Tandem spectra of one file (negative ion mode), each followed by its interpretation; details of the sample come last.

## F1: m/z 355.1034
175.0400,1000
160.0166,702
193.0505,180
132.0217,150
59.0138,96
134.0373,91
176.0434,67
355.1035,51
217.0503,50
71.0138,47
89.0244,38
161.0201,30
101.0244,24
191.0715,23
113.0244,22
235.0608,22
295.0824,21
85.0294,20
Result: Likely formula C16H20O9 ([M-H]-, ion C16H19O9-). Likely class: Cinnamic acids and derivatives. Collision energy 27.5.
Ranked candidates for C16H20O9 [M-H]-: COc1cc(C=CC(=O)OC2C(O)OC(CO)C(O)C2O)ccc1O: 0.47; HY-N2723, COc1cc(C=CC(=O)OCC2OC(O)C(O)C(O)C2O)ccc1O: 0.04; Feruloyl Hexoside, COc1cc(C=CC(=O)OC2OC(CO)C(O)C(O)C2O)ccc1O: 0.04; none of these: 0.45
Peaks: 355.1035: precursor; 217.0503: C12H9O4-; 193.0505: C10H9O4-; 175.0400: C10H7O3-; 71.0138: C3H3O2-; 59.0138: C2H3O2-

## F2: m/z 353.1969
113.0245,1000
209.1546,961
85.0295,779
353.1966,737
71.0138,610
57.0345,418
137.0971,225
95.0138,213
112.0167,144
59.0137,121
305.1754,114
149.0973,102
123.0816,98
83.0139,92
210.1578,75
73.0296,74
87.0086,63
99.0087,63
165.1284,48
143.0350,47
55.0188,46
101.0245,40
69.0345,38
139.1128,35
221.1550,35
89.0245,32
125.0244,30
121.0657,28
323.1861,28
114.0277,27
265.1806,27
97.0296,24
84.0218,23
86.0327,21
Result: Likely formula C19H30O6 ([M-H]-, ion C19H29O6-). Collision energy 27.5.
Peaks: 353.1966: precursor; 305.1754: C18H25O4-; 209.1546: C13H21O2-; 165.1284: C11H17O-; 149.0973: C10H13O-; 143.0350: C6H7O4-; 137.0971: C9H13O-; 123.0816: C8H11O-; 113.0245: C5H5O3-; 112.0167: C5H4O3-•; 101.0245: C4H5O3-; 99.0087: C4H3O3-; 95.0138: C5H3O2-; 87.0086: C3H3O3-; 85.0295: C4H5O2-; 83.0139: C4H3O2-; 73.0296: C3H5O2-; 71.0138: C3H3O2-; 59.0137: C2H3O2-; 57.0345: C3H5O-; 55.0188: C3H3O-

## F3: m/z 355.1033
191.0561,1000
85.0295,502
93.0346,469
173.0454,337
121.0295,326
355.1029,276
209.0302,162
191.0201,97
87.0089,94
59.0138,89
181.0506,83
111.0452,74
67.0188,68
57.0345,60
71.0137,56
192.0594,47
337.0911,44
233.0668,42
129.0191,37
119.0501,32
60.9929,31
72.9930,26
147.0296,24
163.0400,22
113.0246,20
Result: Level 3: related to the [M-H]- ion of 3-O-Feruloylquinic acid, COc1cc(C=CC(=O)OC2CC(O)(C(=O)O)CC(O)C2O)ccc1O, with -C (-12.0000 Da). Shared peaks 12, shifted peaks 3. Formula C16H20O9, [M-H]-. The scaffold is a hypothesis. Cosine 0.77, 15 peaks. Collision energy 27.5.
Peaks: 355.1029: precursor; 191.0561: C7H11O6-; 181.0506: C9H9O4-; 173.0454: C7H9O5-; 111.0452: C6H7O2-; 93.0346: C6H5O-; 87.0089: C3H3O3-; 85.0295: C4H5O2-; 71.0137: C3H3O2-; 67.0188: C4H3O-; 60.9929: CHO3-; 59.0138: C2H3O2-; 57.0345: C3H5O-

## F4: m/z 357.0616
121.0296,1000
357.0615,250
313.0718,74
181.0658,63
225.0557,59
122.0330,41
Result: Likely formula C18H14O8 ([M-H]-, ion C18H13O8-). Collision energy 27.5.
Ranked candidates for C18H14O8 [M-H]-: 4-[2-(4-carboxybenzoyl)oxyethoxycarbonyl]benzoic acid, O=C(O)c1ccc(C(=O)OCCOC(=O)c2ccc(C(=O)O)cc2)cc1: 0.30; 3-[2-(3-carboxybenzoyl)oxyethoxycarbonyl]benzoic acid, O=C(O)c1cccc(C(=O)OCCOC(=O)c2cccc(C(=O)O)c2)c1: 0.05; none of these: 0.65
Peaks: 357.0615: precursor; 313.0718: C17H13O6-; 225.0557: C14H9O3-; 181.0658: C13H9O-; 121.0296: C7H5O2-

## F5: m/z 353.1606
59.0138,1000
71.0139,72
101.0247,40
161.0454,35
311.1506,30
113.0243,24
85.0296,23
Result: Likely formula C18H26O7 ([M-H]-, ion C18H25O7-). Collision energy 27.5.
Peaks: 101.0247: C4H5O3-; 71.0139: C3H3O2-; 59.0138: C2H3O2-

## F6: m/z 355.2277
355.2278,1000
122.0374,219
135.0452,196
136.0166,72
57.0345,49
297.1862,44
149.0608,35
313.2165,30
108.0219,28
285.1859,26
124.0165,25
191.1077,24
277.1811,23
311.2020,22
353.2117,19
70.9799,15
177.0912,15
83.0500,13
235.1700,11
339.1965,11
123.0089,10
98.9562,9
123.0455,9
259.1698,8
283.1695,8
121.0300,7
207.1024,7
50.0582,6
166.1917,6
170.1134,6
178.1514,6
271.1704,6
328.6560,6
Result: Likely formula C23H32O3 ([M-H]-, ion C23H31O3-). Collision energy 27.5.
Peaks: 355.2278: precursor; 339.1965: C22H27O3-; 311.2020: C21H27O2-; 297.1862: C20H25O2-; 285.1859: C19H25O2-; 277.1811: C17H25O3-; 235.1700: C15H23O2-; 191.1077: C12H15O2-; 149.0608: C9H9O2-; 136.0166: C7H4O3-•; 135.0452: C8H7O2-; 124.0165: C6H4O3-•; 123.0455: C7H7O2-; 122.0374: C7H6O2-•; 108.0219: C6H4O2-•; 83.0500: C5H7O-; 57.0345: C3H5O-

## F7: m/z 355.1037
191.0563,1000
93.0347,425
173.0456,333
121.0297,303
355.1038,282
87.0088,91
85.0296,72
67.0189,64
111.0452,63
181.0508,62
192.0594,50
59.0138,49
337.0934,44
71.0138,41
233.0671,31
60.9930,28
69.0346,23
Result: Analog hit: 4-P-Coumaroylquinic acid | O=C(C=Cc1ccc(O)cc1)OC1C(O)CC(O)(C(=O)O)CC1O | [M-H]- | delta +18.0106 | +H2O. (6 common, 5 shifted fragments) Ion formula C16H19O9-. The formula is firmer than the structure. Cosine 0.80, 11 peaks. Collision energy 27.5.
Peaks: 355.1038: precursor; 337.0934: C16H17O8-; 191.0563: C7H11O6-; 181.0508: C9H9O4-; 173.0456: C7H9O5-; 111.0452: C6H7O2-; 93.0347: C6H5O-; 85.0296: C4H5O2-; 71.0138: C3H3O2-; 69.0346: C4H5O-; 67.0189: C4H3O-; 60.9930: CHO3-; 59.0138: C2H3O2-

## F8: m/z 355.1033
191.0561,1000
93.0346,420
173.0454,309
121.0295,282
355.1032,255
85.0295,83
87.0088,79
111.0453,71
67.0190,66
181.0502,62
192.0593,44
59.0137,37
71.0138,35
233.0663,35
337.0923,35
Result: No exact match. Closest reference: 4-P-Coumaroylquinic acid, O=C(C=Cc1ccc(O)cc1)OC1C(O)CC(O)(C(=O)O)CC1O ([M-H]- 337.0929), shifted by +18.0106 (+H2O). (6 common, 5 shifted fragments) Ion formula C16H19O9-. Suggests water added: a hydrated form, or a less dehydrated ion of the same compound. The formula is firmer than the structure. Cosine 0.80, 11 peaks. Collision energy 27.5.
Peaks: 355.1032: precursor; 337.0923: C16H17O8-; 191.0561: C7H11O6-; 181.0502: C9H9O4-; 173.0454: C7H9O5-; 111.0453: C6H7O2-; 93.0346: C6H5O-; 85.0295: C4H5O2-; 71.0138: C3H3O2-; 67.0190: C4H3O-; 59.0137: C2H3O2-

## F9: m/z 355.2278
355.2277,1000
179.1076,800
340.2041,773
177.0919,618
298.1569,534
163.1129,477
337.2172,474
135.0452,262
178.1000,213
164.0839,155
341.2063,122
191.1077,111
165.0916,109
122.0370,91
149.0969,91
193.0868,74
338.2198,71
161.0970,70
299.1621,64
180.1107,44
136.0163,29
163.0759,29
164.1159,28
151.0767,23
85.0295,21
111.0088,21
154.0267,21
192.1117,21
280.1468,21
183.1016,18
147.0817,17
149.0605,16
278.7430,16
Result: Likely formula C23H32O3 ([M-H]-, ion C23H31O3-). Collision energy 27.5.
Peaks: 355.2277: precursor; 340.2041: C22H28O3-•; 337.2172: C23H29O2-; 193.0868: C11H13O3-; 191.1077: C12H15O2-; 179.1076: C11H15O2-; 178.1000: C11H14O2-•; 177.0919: C11H13O2-; 165.0916: C10H13O2-; 164.0839: C10H12O2-•; 163.1129: C11H15O-; 161.0970: C11H13O-; 149.0969: C10H13O-; 135.0452: C8H7O2-; 122.0370: C7H6O2-•

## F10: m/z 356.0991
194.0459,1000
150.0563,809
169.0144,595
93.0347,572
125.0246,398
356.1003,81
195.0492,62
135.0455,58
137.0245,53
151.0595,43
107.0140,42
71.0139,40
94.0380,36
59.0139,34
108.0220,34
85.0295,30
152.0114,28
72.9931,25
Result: Likely formula C15H19NO9 ([M-H]-, ion C15H18NO9-). Collision energy 27.5.
Ranked candidates for C15H19NO9 [M-H]-: O=C(O)CNC(=O)c1ccc(OC2OC(CO)C(O)C(O)C2O)cc1 (in silico): 0.13; O=C(O)CNC(=O)c1ccccc1OC1OC(CO)C(O)C(O)C1O (in silico): 0.04; none of these: 0.83
Peaks: 356.1003: precursor; 194.0459: C9H8NO4-; 169.0144: C7H5O5-; 150.0563: C8H8NO2-; 137.0245: C7H5O3-; 135.0455: C8H7O2-; 125.0246: C6H5O3-; 93.0347: C6H5O-; 71.0139: C3H3O2-

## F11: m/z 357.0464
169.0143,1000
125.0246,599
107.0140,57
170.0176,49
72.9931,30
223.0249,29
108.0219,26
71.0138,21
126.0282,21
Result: Likely formula C14H14O11 ([M-H]-, ion C14H13O11-). Collision energy 27.5.
Ranked candidates for C14H14O11 [M-H]-: 5-Methoxy-galloyl-1,4-galactarolactone, COC(=O)C(OC(=O)c1cc(O)c(O)c(O)c1)C1OC(=O)C(O)C1O: 0.17; 2-Galloyl-1,4-galactarolactone methyl ester, COC(=O)C(O)C1OC(=O)C(OC(=O)c2cc(O)c(O)c(O)c2)C1O: 0.05; none of these: 0.78
Peaks: 169.0143: C7H5O5-; 125.0246: C6H5O3-

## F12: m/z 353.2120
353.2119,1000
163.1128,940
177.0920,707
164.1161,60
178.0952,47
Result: Likely formula C23H30O3 ([M-H]-, ion C23H29O3-). Collision energy 27.5.
Ranked candidates for C23H30O3 [M-H]-: Cc1cc(Cc2cc(C)cc(C(C)(C)C=O)c2O)c(O)c(C(C)(C)C)c1 (in silico): 0.10; Cc1cc(C(C)(C)C)cc(Cc2cc(C(C)(C)C)cc(C=O)c2O)c1O: 0.09; Cc1cc(Cc2cc(C=O)cc(C(C)(C)C)c2O)c(O)c(C(C)(C)C)c1 (in silico): 0.04; bis(3-tert-butyl-2-hydroxy-5-methylphenyl)methanone, Cc1cc(C(=O)c2cc(C)cc(C(C)(C)C)c2O)c(O)c(C(C)(C)C)c1: 0.03; none of these: 0.74
Peaks: 353.2119: precursor; 177.0920: C11H13O2-; 163.1128: C11H15O-

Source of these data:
Source given for the study: Toxicodendron succedaneum
MS platform: Q Exactive
Study: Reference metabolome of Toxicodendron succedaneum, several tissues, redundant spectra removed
